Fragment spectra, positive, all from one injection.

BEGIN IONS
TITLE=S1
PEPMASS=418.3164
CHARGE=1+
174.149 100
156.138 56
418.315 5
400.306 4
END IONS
Level 4: C22H43NO6 | [M+H]+. RT 544 s.
Fragment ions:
- 156.138 C9H18NO+
- 174.149 C9H20NO2+
- 400.306 C22H42NO5+ loss of H2O
- 418.315 C22H44NO6+ precursor

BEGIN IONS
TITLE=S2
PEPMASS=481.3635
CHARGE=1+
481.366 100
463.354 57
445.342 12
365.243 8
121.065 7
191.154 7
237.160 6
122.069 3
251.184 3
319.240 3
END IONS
Ion formula probably C27H49N2O5+. RT 551 s.
Fragment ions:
- 121.065 C8H9O+
- 191.154 C12H19N2+
- 237.160 C13H21N2O2+
- 365.243 C20H33N2O4+
- 445.342 C27H45N2O3+ loss of 2 H2O
- 463.354 C27H47N2O4+ loss of H2O
- 481.366 C27H49N2O5+ precursor

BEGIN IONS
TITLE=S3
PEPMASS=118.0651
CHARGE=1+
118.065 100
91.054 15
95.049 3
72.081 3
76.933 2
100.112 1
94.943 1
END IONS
Composition C8H8N+; not identified further. RT 555 s.
Fragment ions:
- 91.054 C7H7+ loss of HCN
- 118.065 C8H8N+ precursor

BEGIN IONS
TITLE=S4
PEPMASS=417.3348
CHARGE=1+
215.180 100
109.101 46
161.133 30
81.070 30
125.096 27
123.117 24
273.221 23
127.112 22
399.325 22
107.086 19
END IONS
Not annotated. RT 556 s.

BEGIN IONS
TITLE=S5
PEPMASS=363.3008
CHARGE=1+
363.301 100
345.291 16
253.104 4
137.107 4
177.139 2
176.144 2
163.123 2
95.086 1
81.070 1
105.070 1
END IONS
Ion formula probably C22H39N2O2+. RT 577 s.
Ranked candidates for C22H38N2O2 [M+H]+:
- NC1CC(C2(C3CCC(O)C(N)C3)C3CC4CC(C3)CC2C4)CCC1O, p=0.06
- CN(C)N=CC1CCC2(O)C3CCC4CC(O)CCC4(C)C3CCC12C, p=0.05
- something else, p=0.89
Fragment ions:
- 81.070 C6H9+
- 95.086 C7H11+
- 105.070 C8H9+
- 137.107 C8H13N2+
- 163.123 C10H15N2+
- 176.144 C12H18N+
- 177.139 C11H17N2+
- 345.291 C22H37N2O+ loss of H2O
- 363.301 C22H39N2O2+ precursor

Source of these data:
Source: Solanum lycopersicum
Mass spectrometer: Q Exactive
Material: Seedling
Method: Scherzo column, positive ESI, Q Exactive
Time: 48h
Extract: methanol-water (1:1)
Title: Tomato Endophyte Positive Mode
Keywords: Tomato, Endophyte
MassIVE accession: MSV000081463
